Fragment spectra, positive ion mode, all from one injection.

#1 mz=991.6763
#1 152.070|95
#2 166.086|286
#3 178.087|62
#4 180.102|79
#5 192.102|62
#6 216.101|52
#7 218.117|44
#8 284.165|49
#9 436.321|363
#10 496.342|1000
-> No annotation. Retention time: 8.8 min.

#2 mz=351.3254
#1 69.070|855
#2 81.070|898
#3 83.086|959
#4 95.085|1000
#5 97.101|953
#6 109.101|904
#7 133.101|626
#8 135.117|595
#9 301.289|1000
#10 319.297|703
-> Ion formula C23H43O2+; adduct and structure open. Confidence 0.98. Retention time: 8.9 min.
Fragment ions: 69.070 = C5H9+ | 81.070 = C6H9+ | 83.086 = C6H11+ | 95.085 = C7H11+ | 97.101 = C7H13+ | 109.101 = C8H13+ | 301.289 = C22H37+ loss of CH6O2

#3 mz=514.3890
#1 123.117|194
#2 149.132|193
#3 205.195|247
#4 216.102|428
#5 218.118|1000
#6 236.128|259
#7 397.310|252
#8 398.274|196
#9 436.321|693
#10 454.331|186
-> Ion formula C32H52NO4+; adduct and structure open. Confidence 0.94. Retention time: 8.9 min.
Fragment ions: 149.132 = C11H17+ | 205.195 = C15H25+ | 216.102 = C13H14NO2+ | 218.118 = C13H16NO2+ | 236.128 = C13H18NO3+ | 397.310 = C27H41O2+ | 436.321 = C29H42NO2+ loss of C3H10O2 | 454.331 = C29H44NO3+ loss of C3H8O

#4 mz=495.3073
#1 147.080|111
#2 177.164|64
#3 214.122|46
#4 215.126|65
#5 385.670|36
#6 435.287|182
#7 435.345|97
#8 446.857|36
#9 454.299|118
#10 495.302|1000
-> No confident match or formula. Retention time: 9.1 min.

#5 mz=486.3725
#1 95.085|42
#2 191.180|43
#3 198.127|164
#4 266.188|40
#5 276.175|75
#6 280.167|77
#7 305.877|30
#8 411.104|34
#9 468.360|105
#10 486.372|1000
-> No confident match or formula. Retention time: 9.3 min.

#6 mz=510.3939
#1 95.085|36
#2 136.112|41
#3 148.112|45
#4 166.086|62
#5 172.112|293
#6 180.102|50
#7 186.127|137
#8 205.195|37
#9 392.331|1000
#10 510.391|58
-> Ion formula C33H52NO3+; adduct and structure open. Confidence 0.93. Retention time: 9.3 min.
Fragment ions: 136.112 = C9H14N+ | 148.112 = C10H14N+ | 166.086 = C9H12NO2+ | 172.112 = C12H14N+ | 180.102 = C10H14NO2+ | 186.127 = C13H16N+ | 392.331 = C28H42N+ | 510.391 = C33H52NO3+ precursor

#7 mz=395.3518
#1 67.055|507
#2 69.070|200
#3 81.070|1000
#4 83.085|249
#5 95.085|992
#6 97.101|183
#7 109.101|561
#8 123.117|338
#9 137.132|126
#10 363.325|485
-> Ion formula C25H47O3+; adduct and structure open. Confidence 1.00. Retention time: 9.4 min.
Fragment ions: 67.055 = C5H7+ | 69.070 = C5H9+ | 81.070 = C6H9+ | 83.085 = C6H11+ | 95.085 = C7H11+ | 97.101 = C7H13+ | 109.101 = C8H13+ | 137.132 = C10H17+ | 363.325 = C24H43O2+ loss of CH4O

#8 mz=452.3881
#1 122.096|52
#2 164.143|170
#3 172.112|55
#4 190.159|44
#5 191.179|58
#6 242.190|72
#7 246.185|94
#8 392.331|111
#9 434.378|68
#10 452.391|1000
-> Ion formula probably C31H50NO+. Confidence 0.74. Retention time: 9.4 min.
Fragment ions: 122.096 = C8H12N+ | 164.143 = C11H18N+ | 172.112 = C12H14N+ | 190.159 = C13H20N+ | 191.179 = C14H23+ | 242.190 = C17H24N+ | 246.185 = C16H24NO+ | 392.331 = C28H42N+ loss of C3H8O | 434.378 = C31H48N+ loss of H2O | 452.391 = C31H50NO+ precursor

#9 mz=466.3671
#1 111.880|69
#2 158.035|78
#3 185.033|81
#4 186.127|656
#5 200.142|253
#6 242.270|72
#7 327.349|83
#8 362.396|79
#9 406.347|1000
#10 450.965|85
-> Ion formula C31H48NO2+; adduct and structure open. Confidence 0.97. Retention time: 9.5 min.
Fragment ions: 186.127 = C13H16N+ | 200.142 = C14H18N+ | 406.347 = C29H44N+ loss of C2H4O2

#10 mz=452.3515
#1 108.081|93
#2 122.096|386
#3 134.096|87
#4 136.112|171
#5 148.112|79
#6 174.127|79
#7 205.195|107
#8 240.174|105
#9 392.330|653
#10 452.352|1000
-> Ion formula C30H46NO2+; adduct and structure open. Confidence 0.94. Retention time: 9.5 min.
Fragment ions: 108.081 = C7H10N+ | 122.096 = C8H12N+ | 134.096 = C9H12N+ | 136.112 = C9H14N+ | 148.112 = C10H14N+ | 174.127 = C12H16N+ | 205.195 = C15H25+ | 240.174 = C17H22N+ | 392.330 = C28H42N+ loss of C2H4O2 | 452.352 = C30H46NO2+ precursor

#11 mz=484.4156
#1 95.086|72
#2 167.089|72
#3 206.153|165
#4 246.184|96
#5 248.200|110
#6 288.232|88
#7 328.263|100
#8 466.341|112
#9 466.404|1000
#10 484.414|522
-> Best formula C32H53NO2 as [M+H]+; not identified further. Retention time: 9.5 min.
Fragment ions: 95.086 = C7H11+ | 206.153 = C13H20NO+ | 246.184 = C16H24NO+ | 248.200 = C16H26NO+ | 288.232 = C19H30NO+ | 328.263 = C22H34NO+ | 466.404 = C32H52NO+ loss of H2O | 484.414 = C32H54NO2+ precursor

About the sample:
Source given for the study: environmental samples
MS platform: Q Exactive
Study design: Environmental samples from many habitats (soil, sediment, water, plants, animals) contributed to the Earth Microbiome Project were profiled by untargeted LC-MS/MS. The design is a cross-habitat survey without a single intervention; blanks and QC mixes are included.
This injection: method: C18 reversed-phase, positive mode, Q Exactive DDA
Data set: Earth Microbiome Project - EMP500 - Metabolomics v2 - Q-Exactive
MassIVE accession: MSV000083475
